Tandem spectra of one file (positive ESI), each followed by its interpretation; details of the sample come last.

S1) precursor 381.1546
317.1390: 1.000 [C18H21O5+ (loss of CH2O2 + H2O)]; 363.1449: 0.885 [C19H23O7+ (loss of H2O)]; 299.1281: 0.716 [C18H19O4+ (loss of CH6O4)]; 345.1339: 0.697 [C19H21O6+ (loss of 2 H2O)]; 381.1565: 0.692 [C19H25O8+ (precursor)]; 271.1332: 0.691 [C17H19O3+]; 257.1171: 0.494 [C16H17O3+]; 229.1226: 0.482 [C15H17O2+]; 335.1499: 0.469 [C18H23O6+ (loss of CH2O2)]; 215.1069: 0.448 [C14H15O2+]; 243.1384: 0.388 [C16H19O2+]; 275.1282: 0.380 [C16H19O4+]; 289.1436: 0.375 [C17H21O4+ (loss of C2H4O4)]; 303.1232: 0.361 [C17H19O5+ (loss of C2H6O3)]
Identity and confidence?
The ion is C19H25O8+. (p = 1.00). Eluted at 289 s.

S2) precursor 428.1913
393.1552: 1.000 [C20H25O8+ (loss of H2O + NH3)]; 375.1445: 0.682 [C20H23O7+ (loss of 2 H2O + NH3)]; 347.1492: 0.632 [C19H23O6+ (loss of CH7NO3)]; 329.1389: 0.608 [C19H21O5+ (loss of CH9NO4)]; 393.1165: 0.533; 347.1118: 0.437 [C18H19O7+ (loss of C2H11NO2)]; 357.1334: 0.408 [C20H21O6+ (loss of H9NO3)]; 301.1435: 0.382 [C18H21O4+]; 365.1200: 0.370; 375.1060: 0.364; 411.1281: 0.352; 365.1640: 0.315; 283.1331: 0.287 [C18H19O3+]; 287.1285: 0.286 [C17H19O4+]
Annotation?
Likely formula C20H26O9 ([M+NH4]+, ion C20H30NO9+). (p = 0.96). Eluted at 268 s.

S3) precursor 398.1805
363.1443: 1.000 [C19H23O7+ (loss of H2O + NH3)]; 317.1388: 0.738 [C18H21O5+ (loss of CH7NO3)]; 381.1553: 0.728 [C19H25O8+ (loss of NH3)]; 345.1333: 0.605 [C19H21O6+ (loss of 2 H2O + NH3)]; 335.1495: 0.486 [C18H23O6+ (loss of CH5NO2)]; 299.1280: 0.363 [C18H19O4+ (loss of CH9NO4)]; 271.1332: 0.290 [C17H19O3+]; 289.1437: 0.284 [C17H21O4+]; 335.1122: 0.241 [C17H19O7+ (loss of C2H9NO)]; 363.1063: 0.220; 275.1280: 0.209 [C16H19O4+]; 321.1339: 0.193 [C17H21O6+ (loss of C2H7NO2)]; 345.1708: 0.191; 380.1309: 0.177
Which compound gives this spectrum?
Likely formula C19H24O8 ([M+NH4]+, ion C19H28NO8+). (p = 0.96). Eluted at 286 s.

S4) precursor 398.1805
363.1442: 1.000 [C19H23O7+ (loss of H2O + NH3)]; 381.1555: 0.679 [C19H25O8+ (loss of NH3)]; 317.1386: 0.675 [C18H21O5+ (loss of CH7NO3)]; 345.1334: 0.604 [C19H21O6+ (loss of 2 H2O + NH3)]; 335.1498: 0.484 [C18H23O6+ (loss of CH5NO2)]; 299.1277: 0.371 [C18H19O4+ (loss of CH9NO4)]; 271.1329: 0.343 [C17H19O3+]; 363.1065: 0.321; 289.1434: 0.246 [C17H21O4+]; 398.1813: 0.243 [C19H28NO8+ (precursor)]; 229.1225: 0.219 [C15H17O2+]; 327.1224: 0.217 [C19H19O5+ (loss of H9NO3)]; 345.1701: 0.212; 335.1120: 0.196 [C17H19O7+ (loss of C2H9NO)]
What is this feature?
Likely formula C19H24O8 ([M+NH4]+, ion C19H28NO8+). (p = 0.96). Eluted at 280 s.

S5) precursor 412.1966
377.1604: 1.000 [C20H25O7+ (loss of H2O + NH3)]; 377.1222: 0.835; 349.1283: 0.717 [C18H21O7+ (loss of C2H9NO)]; 331.1173: 0.661 [C18H19O6+ (loss of C2H11NO2)]; 331.1548: 0.644 [C19H23O5+ (loss of CH7NO3)]; 359.1494: 0.636 [C20H23O6+ (loss of 2 H2O + NH3)]; 395.1259: 0.633; 313.1436: 0.592 [C19H21O4+ (loss of CH9NO4)]; 395.1792: 0.516; 359.1115: 0.417; 285.1488: 0.388 [C18H21O3+]; 349.1657: 0.342 [C19H25O6+ (loss of CH5NO2)]; 394.1484: 0.317; 303.1230: 0.304 [C17H19O5+]
Annotation?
Likely formula C20H26O8 ([M+NH4]+, ion C20H30NO8+). (p = 0.94). Eluted at 283 s.

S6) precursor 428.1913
375.1443: 1.000 [C20H23O7+ (loss of 2 H2O + NH3)]; 393.1554: 0.872 [C20H25O8+ (loss of H2O + NH3)]; 347.1493: 0.772 [C19H23O6+ (loss of CH7NO3)]; 329.1383: 0.544 [C19H21O5+ (loss of CH9NO4)]; 365.1623: 0.469; 393.1159: 0.448; 411.1705: 0.448; 287.1281: 0.373 [C17H19O4+]; 347.1120: 0.366 [C18H19O7+ (loss of C2H11NO2)]; 301.1442: 0.359 [C18H21O4+]; 357.1339: 0.353 [C20H21O6+ (loss of H9NO3)]; 283.1330: 0.291 [C18H19O3+]; 365.1194: 0.283; 333.1333: 0.259 [C18H21O6+ (loss of C2H9NO3)]
What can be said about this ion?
Likely formula C20H26O9 ([M+NH4]+, ion C20H30NO9+). (p = 0.98). Eluted at 287 s.

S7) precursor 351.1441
287.1281: 1.000 [C17H19O4+ (loss of CH2O2 + H2O)]; 351.1461: 0.959 [C18H23O7+ (precursor)]; 333.1342: 0.954 [C18H21O6+ (loss of H2O)]; 305.1390: 0.766 [C17H21O5+ (loss of CH2O2)]; 259.1331: 0.683 [C16H19O3+ (loss of C2H4O4)]; 315.1233: 0.588 [C18H19O5+ (loss of 2 H2O)]; 315.1597: 0.470; 241.1222: 0.459 [C16H17O2+]; 269.1172: 0.452 [C17H17O3+ (loss of CH6O4)]; 199.1117: 0.425 [C14H15O+]; 245.1171: 0.418 [C15H17O3+]; 227.1069: 0.414 [C15H15O2+]; 171.1168: 0.368 [C13H15+]; 213.1274: 0.358 [C15H17O+]
Best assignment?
The ion is C18H23O7+. (p = 1.00). Eluted at 293 s.

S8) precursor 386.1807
351.1440: 1.000 [C18H23O7+ (loss of H2O + NH3)]; 333.1334: 0.641 [C18H21O6+ (loss of 2 H2O + NH3)]; 305.1385: 0.621 [C17H21O5+ (loss of CH7NO3)]; 369.1547: 0.521 [C18H25O8+ (loss of NH3)]; 323.1494: 0.419 [C17H23O6+ (loss of CH5NO2)]; 287.1283: 0.403 [C17H19O4+ (loss of CH9NO4)]; 259.1332: 0.291 [C16H19O3+]; 277.1432: 0.281 [C16H21O4+]; 323.1125: 0.255 [C16H19O7+ (loss of C2H9NO)]; 315.1229: 0.240 [C18H19O5+ (loss of H9NO3)]; 245.1174: 0.227 [C15H17O3+]; 351.1070: 0.213; 241.1236: 0.191; 305.1022: 0.180 [C16H17O6+ (loss of C2H11NO2)]
Best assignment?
Likely formula C18H24O8 ([M+NH4]+, ion C18H28NO8+). (p = 0.97). Eluted at 290 s.

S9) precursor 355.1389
291.1228: 1.000 [C16H19O5+ (loss of CH2O2 + H2O)]; 337.1287: 0.712 [C17H21O7+ (loss of H2O)]; 273.1123: 0.670 [C16H17O4+ (loss of CH6O4)]; 319.1175: 0.643 [C17H19O6+ (loss of 2 H2O)]; 319.1544: 0.555; 245.1175: 0.554 [C15H17O3+]; 309.1317: 0.466; 231.1021: 0.439 [C14H15O3+]; 273.1477: 0.434; 189.0910: 0.414 [C12H13O2+]; 217.1223: 0.399 [C14H17O2+]; 203.1065: 0.395 [C13H15O2+]; 263.1281: 0.389 [C15H19O4+ (loss of C2H4O4)]; 187.1119: 0.388 [C13H15O+]
Which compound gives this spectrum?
Likely formula C17H22O8 ([M+H]+, ion C17H23O8+). (p = 0.93). Eluted at 291 s.

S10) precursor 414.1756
379.1391: 1.000 [C19H23O8+ (loss of H2O + NH3)]; 333.1337: 0.709 [C18H21O6+ (loss of CH7NO3)]; 361.1279: 0.569 [C19H21O7+ (loss of 2 H2O + NH3)]; 397.1490: 0.504 [C19H25O9+ (loss of NH3)]; 315.1228: 0.406 [C18H19O5+ (loss of CH9NO4)]; 351.1444: 0.389 [C18H23O7+ (loss of CH5NO2)]; 287.1280: 0.347 [C17H19O4+]; 343.1175: 0.286 [C19H19O6+ (loss of H9NO3)]; 361.1657: 0.254; 273.1125: 0.245 [C16H17O4+]; 315.1591: 0.213; 269.1175: 0.211 [C17H17O3+]; 305.1392: 0.210 [C17H21O5+]; 379.1768: 0.193
Best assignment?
Likely formula C19H24O9 ([M+NH4]+, ion C19H28NO9+). (p = 0.98). Eluted at 270 s.

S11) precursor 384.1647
349.1282: 1.000 [C18H21O7+ (loss of H2O + NH3)]; 367.1391: 0.895 [C18H23O8+ (loss of NH3)]; 303.1228: 0.667 [C17H19O5+ (loss of CH7NO3)]; 321.1337: 0.581 [C17H21O6+ (loss of CH5NO2)]; 331.1175: 0.511 [C18H19O6+ (loss of 2 H2O + NH3)]; 349.1653: 0.377; 331.1543: 0.371; 285.1125: 0.289 [C17H17O4+ (loss of CH9NO4)]; 257.1169: 0.280 [C16H17O3+]; 303.1591: 0.275; 275.1281: 0.259 [C16H19O4+]; 366.1572: 0.259; 313.1434: 0.204; 285.1489: 0.202
What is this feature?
Likely formula C18H22O8 ([M+NH4]+, ion C18H26NO8+). (p = 0.96). Eluted at 268 s.

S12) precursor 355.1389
291.1228: 1.000 [C16H19O5+ (loss of CH2O2 + H2O)]; 337.1294: 0.989 [C17H21O7+ (loss of H2O)]; 273.1126: 0.958 [C16H17O4+ (loss of CH6O4)]; 245.1173: 0.922 [C15H17O3+]; 319.1178: 0.901 [C17H19O6+ (loss of 2 H2O)]; 203.1068: 0.657 [C13H15O2+]; 309.1340: 0.567 [C16H21O6+ (loss of CH2O2)]; 217.1228: 0.562 [C14H17O2+]; 231.1017: 0.529 [C14H15O3+]; 320.1159: 0.517; 263.1270: 0.512 [C15H19O4+ (loss of C2H4O4)]; 187.1117: 0.427 [C13H15O+]; 277.1073: 0.427 [C15H17O5+ (loss of C2H6O3)]; 229.1232: 0.423 [C15H17O2+]
What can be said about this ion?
Likely formula C17H22O8 ([M+H]+, ion C17H23O8+). (p = 0.94). Eluted at 269 s.

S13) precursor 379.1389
379.1396: 1.000 [C19H23O8+ (precursor)]; 361.1287: 0.742 [C19H21O7+ (loss of H2O)]; 315.1232: 0.689 [C18H19O5+ (loss of CH2O2 + H2O)]; 333.1341: 0.529 [C18H21O6+ (loss of CH2O2)]; 287.1283: 0.484 [C17H19O4+ (loss of C2H4O4)]; 315.1602: 0.482; 361.1677: 0.474; 269.1174: 0.461 [C17H17O3+]; 297.1122: 0.425 [C18H17O4+ (loss of CH6O4)]; 343.1550: 0.374; 297.1485: 0.373; 343.1182: 0.356 [C19H19O6+ (loss of 2 H2O)]; 227.1070: 0.316 [C15H15O2+]; 241.1222: 0.306 [C16H17O2+]
Which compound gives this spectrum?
The ion is C19H23O8+. (p = 0.98). Eluted at 277 s.

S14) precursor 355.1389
291.1230: 1.000 [C16H19O5+ (loss of CH2O2 + H2O)]; 245.1174: 0.745 [C15H17O3+]; 337.1297: 0.734; 273.1127: 0.722 [C16H17O4+ (loss of CH6O4)]; 319.1180: 0.701 [C17H19O6+ (loss of 2 H2O)]; 263.0179: 0.616; 309.0237: 0.537; 203.1068: 0.493 [C13H15O2+]; 309.1302: 0.485; 337.0187: 0.428; 217.1224: 0.419 [C14H17O2+]; 231.1013: 0.412 [C14H15O3+]; 189.0912: 0.410 [C12H13O2+]; 159.1169: 0.375 [C12H15+]
What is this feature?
Likely formula C17H22O8 ([M+H]+, ion C17H23O8+). (p = 0.92). Eluted at 276 s.

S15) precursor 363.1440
363.1452: 1.000 [C19H23O7+ (precursor)]; 345.1346: 0.546 [C19H21O6+ (loss of H2O)]; 299.1281: 0.466 [C18H19O4+ (loss of CH2O2 + H2O)]; 317.1396: 0.434 [C18H21O5+ (loss of CH2O2)]; 271.1331: 0.373 [C17H19O3+ (loss of C2H4O4)]; 345.1710: 0.310; 253.1229: 0.305 [C17H17O2+]; 327.1234: 0.301 [C19H19O5+ (loss of 2 H2O)]; 299.1644: 0.292; 257.1171: 0.255 [C16H17O3+]; 229.1221: 0.244 [C15H17O2+]; 281.1174: 0.228 [C18H17O3+ (loss of CH6O4)]; 225.1274: 0.224 [C16H17O+]; 243.1383: 0.221 [C16H19O2+]
What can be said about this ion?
The ion is C19H23O7+. May be an in-source fragment. (p = 0.99). Eluted at 292 s.

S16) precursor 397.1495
333.1336: 1.000 [C18H21O6+ (loss of CH2O2 + H2O)]; 315.1228: 0.847 [C18H19O5+ (loss of CH6O4)]; 379.1385: 0.822 [C19H23O8+ (loss of H2O)]; 361.1284: 0.772 [C19H21O7+ (loss of 2 H2O)]; 287.1280: 0.650 [C17H19O4+]; 273.1123: 0.557 [C16H17O4+]; 351.1447: 0.546 [C18H23O7+ (loss of CH2O2)]; 269.1171: 0.542 [C17H17O3+]; 241.1223: 0.499 [C16H17O2+]; 245.1166: 0.439 [C15H17O3+]; 215.1069: 0.431 [C14H15O2+]; 315.1597: 0.423; 229.1229: 0.413 [C15H17O2+]; 227.1070: 0.406 [C15H15O2+]
Annotation?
The ion is C19H25O9+. (p = 1.00). Eluted at 273 s.

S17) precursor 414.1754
379.1386: 1.000 [C19H23O8+ (loss of H2O + NH3)]; 333.1335: 0.680 [C18H21O6+ (loss of CH7NO3)]; 351.1440: 0.556 [C18H23O7+ (loss of CH5NO2)]; 397.1476: 0.541; 361.1280: 0.504 [C19H21O7+ (loss of 2 H2O + NH3)]; 315.1224: 0.410 [C18H19O5+ (loss of CH9NO4)]; 287.1277: 0.353 [C17H19O4+]; 379.1768: 0.340; 361.1657: 0.333; 315.1594: 0.241; 333.1700: 0.241; 319.1180: 0.237 [C17H19O6+ (loss of C2H9NO3)]; 245.1170: 0.219 [C15H17O3+]; 273.1124: 0.219 [C16H17O4+]
What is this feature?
Likely formula C19H24O9 ([M+NH4]+, ion C19H28NO9+). (p = 0.96). Eluted at 288 s.

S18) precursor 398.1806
363.1445: 1.000 [C19H23O7+ (loss of H2O + NH3)]; 381.1561: 0.678; 317.1386: 0.651 [C18H21O5+ (loss of CH7NO3)]; 345.1335: 0.532 [C19H21O6+ (loss of 2 H2O + NH3)]; 335.1498: 0.437 [C18H23O6+ (loss of CH5NO2)]; 299.1277: 0.400 [C18H19O4+ (loss of CH9NO4)]; 363.1058: 0.347; 398.1842: 0.274 [C19H28NO8+ (precursor)]; 271.1336: 0.272 [C17H19O3+]; 289.1435: 0.255 [C17H21O4+]; 275.1279: 0.245 [C16H19O4+]; 327.1231: 0.244 [C19H19O5+ (loss of H9NO3)]; 317.1019: 0.210 [C17H17O6+ (loss of C2H11NO2)]; 303.1227: 0.188 [C17H19O5+ (loss of C2H9NO3)]
Best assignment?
Likely formula C19H24O8 ([M+NH4]+, ion C19H28NO8+). (p = 0.97). Eluted at 272 s.

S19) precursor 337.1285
337.1291: 1.000 [C17H21O7+ (precursor)]; 273.1128: 0.693 [C16H17O4+ (loss of CH2O2 + H2O)]; 319.1187: 0.689 [C17H19O6+ (loss of H2O)]; 291.1237: 0.656 [C16H19O5+ (loss of CH2O2)]; 319.1564: 0.645; 273.1487: 0.557; 301.1440: 0.541; 245.1171: 0.493 [C15H17O3+ (loss of C2H4O4)]; 227.1071: 0.396 [C15H15O2+]; 231.1013: 0.381 [C14H15O3+]; 301.1080: 0.367 [C17H17O5+ (loss of 2 H2O)]; 217.1223: 0.367 [C14H17O2+]; 203.1063: 0.354 [C13H15O2+]; 171.1167: 0.339 [C13H15+]
Which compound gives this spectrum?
The ion is C17H21O7+. (p = 0.99). Eluted at 275 s.

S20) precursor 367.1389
303.1232: 1.000 [C17H19O5+ (loss of CH2O2 + H2O)]; 349.1296: 0.948 [C18H21O7+ (loss of H2O)]; 367.1398: 0.822 [C18H23O8+ (precursor)]; 321.1342: 0.705 [C17H21O6+ (loss of CH2O2)]; 285.1125: 0.694 [C17H17O4+ (loss of CH6O4)]; 257.1170: 0.654 [C16H17O3+]; 229.1223: 0.613 [C15H17O2+]; 331.1182: 0.602 [C18H19O6+ (loss of 2 H2O)]; 215.1068: 0.539 [C14H15O2+]; 275.1282: 0.497 [C16H19O4+ (loss of C2H4O4)]; 349.1672: 0.457; 331.1552: 0.437; 243.1015: 0.423 [C15H15O3+]; 285.1483: 0.382
Identity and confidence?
The ion is C18H23O8+. (p = 0.99). Eluted at 269 s.

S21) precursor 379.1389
379.1389: 1.000 [C19H23O8+ (precursor)]; 361.1287: 0.742 [C19H21O7+ (loss of H2O)]; 315.1233: 0.646 [C18H19O5+ (loss of CH2O2 + H2O)]; 333.1341: 0.520 [C18H21O6+ (loss of CH2O2)]; 361.1681: 0.510; 343.1548: 0.494; 315.1598: 0.486; 287.1281: 0.472 [C17H19O4+ (loss of C2H4O4)]; 269.1175: 0.459 [C17H17O3+]; 297.1487: 0.398; 227.1062: 0.378 [C15H15O2+]; 343.1173: 0.374 [C19H19O6+ (loss of 2 H2O)]; 297.1122: 0.373 [C18H17O4+ (loss of CH6O4)]; 241.1224: 0.347 [C16H17O2+]
What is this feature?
The ion is C19H23O8+. (p = 0.99). Eluted at 283 s.

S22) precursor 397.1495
333.1342: 1.000 [C18H21O6+ (loss of CH2O2 + H2O)]; 315.1235: 0.883 [C18H19O5+ (loss of CH6O4)]; 379.1374: 0.839; 361.1290: 0.834 [C19H21O7+ (loss of 2 H2O)]; 287.1280: 0.738 [C17H19O4+]; 343.1177: 0.547 [C19H19O6+ (loss of 3 H2O)]; 269.1174: 0.484 [C17H17O3+]; 273.1128: 0.477 [C16H17O4+]; 245.1168: 0.461 [C15H17O3+]; 397.1457: 0.448 [C19H25O9+ (precursor)]; 157.1011: 0.442 [C12H13+]; 351.1456: 0.438; 227.1075: 0.431 [C15H15O2+]; 241.1230: 0.429 [C16H17O2+]
What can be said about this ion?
Likely formula C19H24O9 ([M+H]+, ion C19H25O9+). (p = 0.97). Eluted at 267 s.

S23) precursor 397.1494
333.1339: 1.000 [C18H21O6+ (loss of CH2O2 + H2O)]; 379.1373: 0.958; 361.1283: 0.905 [C19H21O7+ (loss of 2 H2O)]; 315.1226: 0.855 [C18H19O5+ (loss of CH6O4)]; 287.1284: 0.815 [C17H19O4+]; 351.1448: 0.553 [C18H23O7+ (loss of CH2O2)]; 315.1592: 0.551; 273.1127: 0.525 [C16H17O4+]; 269.1173: 0.517 [C17H17O3+]; 245.1166: 0.488 [C15H17O3+]; 259.1334: 0.482 [C16H19O3+]; 343.1171: 0.471 [C19H19O6+ (loss of 3 H2O)]; 231.1014: 0.459 [C14H15O3+]; 241.1227: 0.457 [C16H17O2+]
What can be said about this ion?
Likely formula C19H24O9 ([M+H]+, ion C19H25O9+). (p = 0.97). Eluted at 280 s.

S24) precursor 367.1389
349.1292: 1.000 [C18H21O7+ (loss of H2O)]; 303.1229: 0.966 [C17H19O5+ (loss of CH2O2 + H2O)]; 367.1389: 0.819 [C18H23O8+ (precursor)]; 257.1173: 0.652 [C16H17O3+]; 285.1127: 0.599 [C17H17O4+ (loss of CH6O4)]; 331.1181: 0.590 [C18H19O6+ (loss of 2 H2O)]; 275.1280: 0.566 [C16H19O4+ (loss of C2H4O4)]; 321.1346: 0.539 [C17H21O6+ (loss of CH2O2)]; 215.1073: 0.500 [C14H15O2+]; 229.1225: 0.494 [C15H17O2+]; 303.1594: 0.474; 349.1673: 0.461; 331.1549: 0.439; 285.1486: 0.419
Best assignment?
The ion is C18H23O8+. (p = 0.99). Eluted at 276 s.

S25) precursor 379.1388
379.1400: 1.000 [C19H23O8+ (precursor)]; 315.1232: 0.697 [C18H19O5+ (loss of CH2O2 + H2O)]; 361.1306: 0.626; 333.1343: 0.544 [C18H21O6+ (loss of CH2O2)]; 269.1176: 0.473 [C17H17O3+]; 315.1595: 0.459; 287.1284: 0.452 [C17H19O4+ (loss of C2H4O4)]; 361.1675: 0.443; 227.1069: 0.431 [C15H15O2+]; 343.1183: 0.427 [C19H19O6+ (loss of 2 H2O)]; 343.1556: 0.415; 273.1127: 0.334 [C16H17O4+]; 241.1228: 0.328 [C16H17O2+]; 297.1486: 0.327
Which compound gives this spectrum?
The ion is C19H23O8+. (p = 0.98). Eluted at 271 s.

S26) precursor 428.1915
393.1555: 1.000 [C20H25O8+ (loss of H2O + NH3)]; 375.1444: 0.810 [C20H23O7+ (loss of 2 H2O + NH3)]; 347.1493: 0.681 [C19H23O6+ (loss of CH7NO3)]; 393.1161: 0.600; 329.1389: 0.493 [C19H21O5+ (loss of CH9NO4)]; 411.1734: 0.427; 347.1117: 0.418 [C18H19O7+ (loss of C2H11NO2)]; 365.1609: 0.409 [C19H25O7+ (loss of CH5NO2)]; 365.1221: 0.375 [C18H21O8+ (loss of C2H9NO)]; 301.1435: 0.375 [C18H21O4+]; 428.1968: 0.335 [C20H30NO9+ (precursor)]; 357.1334: 0.327 [C20H21O6+ (loss of H9NO3)]; 333.1335: 0.299 [C18H21O6+ (loss of C2H9NO3)]; 411.1269: 0.294
Identity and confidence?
Likely formula C20H26O9 ([M+NH4]+, ion C20H30NO9+). (p = 0.97). Eluted at 274 s.

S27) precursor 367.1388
303.1229: 1.000 [C17H19O5+ (loss of CH2O2 + H2O)]; 349.1293: 0.876 [C18H21O7+ (loss of H2O)]; 367.1390: 0.794 [C18H23O8+ (precursor)]; 257.1173: 0.636 [C16H17O3+]; 321.1340: 0.589 [C17H21O6+ (loss of CH2O2)]; 275.1281: 0.570 [C16H19O4+ (loss of C2H4O4)]; 285.1125: 0.532 [C17H17O4+ (loss of CH6O4)]; 331.1174: 0.510 [C18H19O6+ (loss of 2 H2O)]; 215.1071: 0.498 [C14H15O2+]; 331.1545: 0.494; 349.1664: 0.482; 229.1222: 0.464 [C15H17O2+]; 303.1591: 0.430; 285.1485: 0.408
Best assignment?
The ion is C18H23O8+. (p = 0.99). Eluted at 288 s.

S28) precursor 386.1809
351.1442: 1.000 [C18H23O7+ (loss of H2O + NH3)]; 333.1335: 0.733 [C18H21O6+ (loss of 2 H2O + NH3)]; 305.1385: 0.631 [C17H21O5+ (loss of CH7NO3)]; 369.1548: 0.522 [C18H25O8+ (loss of NH3)]; 287.1280: 0.443 [C17H19O4+ (loss of CH9NO4)]; 351.1067: 0.440; 323.1492: 0.414 [C17H23O6+ (loss of CH5NO2)]; 305.1017: 0.328 [C16H17O6+ (loss of C2H11NO2)]; 259.1333: 0.292 [C16H19O3+]; 323.1124: 0.273 [C16H19O7+ (loss of C2H9NO)]; 315.1224: 0.267 [C18H19O5+ (loss of H9NO3)]; 369.1169: 0.258; 291.1231: 0.216 [C16H19O5+ (loss of C2H9NO3)]; 333.0963: 0.196
Which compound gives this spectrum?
Likely formula C18H24O8 ([M+NH4]+, ion C18H28NO8+). (p = 0.95). Eluted at 274 s.

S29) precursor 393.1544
393.1569: 1.000 [C20H25O8+ (precursor)]; 375.1445: 0.841 [C20H23O7+ (loss of H2O)]; 329.1394: 0.730 [C19H21O5+ (loss of CH2O2 + H2O)]; 357.1343: 0.511 [C20H21O6+ (loss of 2 H2O)]; 311.1280: 0.481 [C19H19O4+ (loss of CH6O4)]; 347.1507: 0.468; 301.1439: 0.453 [C18H21O4+ (loss of C2H4O4)]; 283.1334: 0.435 [C18H19O3+]; 269.1176: 0.364 [C17H17O3+]; 241.1228: 0.311 [C16H17O2+]; 287.1286: 0.309 [C17H19O4+]; 315.1235: 0.281 [C18H19O5+ (loss of C2H6O3)]; 211.1114: 0.281 [C15H15O+]; 255.1381: 0.273 [C17H19O2+]
What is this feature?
The ion is C20H25O8+. (p = 1.00). Eluted at 272 s.

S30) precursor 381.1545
317.1386: 1.000 [C18H21O5+ (loss of CH2O2 + H2O)]; 363.1454: 0.859; 381.1558: 0.716 [C19H25O8+ (precursor)]; 299.1281: 0.689 [C18H19O4+ (loss of CH6O4)]; 345.1334: 0.684 [C19H21O6+ (loss of 2 H2O)]; 271.1334: 0.632 [C17H19O3+]; 257.1169: 0.532 [C16H17O3+]; 335.1499: 0.531 [C18H23O6+ (loss of CH2O2)]; 229.1223: 0.427 [C15H17O2+]; 289.1437: 0.381 [C17H21O4+ (loss of C2H4O4)]; 275.1282: 0.342 [C16H19O4+]; 327.1232: 0.336 [C19H19O5+ (loss of 3 H2O)]; 253.1228: 0.328 [C17H17O2+]; 243.1380: 0.327 [C16H19O2+]
Which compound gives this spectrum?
Likely formula C19H24O8 ([M+H]+, ion C19H25O8+). (p = 0.96). Eluted at 283 s.

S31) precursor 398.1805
363.1440: 1.000 [C19H23O7+ (loss of H2O + NH3)]; 317.1386: 0.708 [C18H21O5+ (loss of CH7NO3)]; 381.1545: 0.611 [C19H25O8+ (loss of NH3)]; 345.1335: 0.539 [C19H21O6+ (loss of 2 H2O + NH3)]; 335.1495: 0.467 [C18H23O6+ (loss of CH5NO2)]; 299.1276: 0.382 [C18H19O4+ (loss of CH9NO4)]; 271.1331: 0.348 [C17H19O3+]; 289.1437: 0.254 [C17H21O4+]; 398.1807: 0.245 [C19H28NO8+ (precursor)]; 275.1277: 0.215 [C16H19O4+]; 257.1172: 0.212 [C16H17O3+]; 363.1063: 0.199; 363.1818: 0.189; 345.1705: 0.186
Annotation?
Likely formula C19H24O8 ([M+NH4]+, ion C19H28NO8+). (p = 0.96). Eluted at 292 s.

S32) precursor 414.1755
379.1389: 1.000 [C19H23O8+ (loss of H2O + NH3)]; 361.1281: 0.717 [C19H21O7+ (loss of 2 H2O + NH3)]; 333.1333: 0.685 [C18H21O6+ (loss of CH7NO3)]; 397.1474: 0.495; 351.1445: 0.470 [C18H23O7+ (loss of CH5NO2)]; 315.1229: 0.457 [C18H19O5+ (loss of CH9NO4)]; 333.1704: 0.434; 287.1280: 0.366 [C17H19O4+]; 361.1662: 0.314; 315.1591: 0.253; 379.1772: 0.238; 273.1118: 0.226 [C16H17O4+]; 343.1171: 0.209 [C19H19O6+ (loss of H9NO3)]; 319.1182: 0.196 [C17H19O6+ (loss of C2H9NO3)]
What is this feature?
Likely formula C19H24O9 ([M+NH4]+, ion C19H28NO9+). (p = 0.97). Eluted at 276 s.

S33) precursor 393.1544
393.1560: 1.000 [C20H25O8+ (precursor)]; 329.1384: 0.691 [C19H21O5+ (loss of CH2O2 + H2O)]; 375.1447: 0.659 [C20H23O7+ (loss of H2O)]; 283.1331: 0.492 [C18H19O3+]; 311.1279: 0.386 [C19H19O4+ (loss of CH6O4)]; 301.1441: 0.371 [C18H21O4+ (loss of C2H4O4)]; 357.1334: 0.346 [C20H21O6+ (loss of 2 H2O)]; 347.1494: 0.346 [C19H23O6+ (loss of CH2O2)]; 269.1174: 0.320 [C17H17O3+]; 241.1230: 0.296 [C16H17O2+]; 255.1376: 0.295 [C17H19O2+]; 287.1281: 0.263 [C17H19O4+]; 227.1067: 0.251 [C15H15O2+]; 173.0961: 0.236 [C12H13O+]
What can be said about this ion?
The ion is C20H25O8+. (p = 1.00). Eluted at 284 s.

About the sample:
Source given for the study: environmental samples
Acquired on: Q Exactive
Method: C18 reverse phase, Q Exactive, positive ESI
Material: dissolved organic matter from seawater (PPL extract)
Extract: solid phase extraction (PPL), methanol
Title: Lab ETNP 2017 and 2018
Keywords: DOM, marine metabolomes
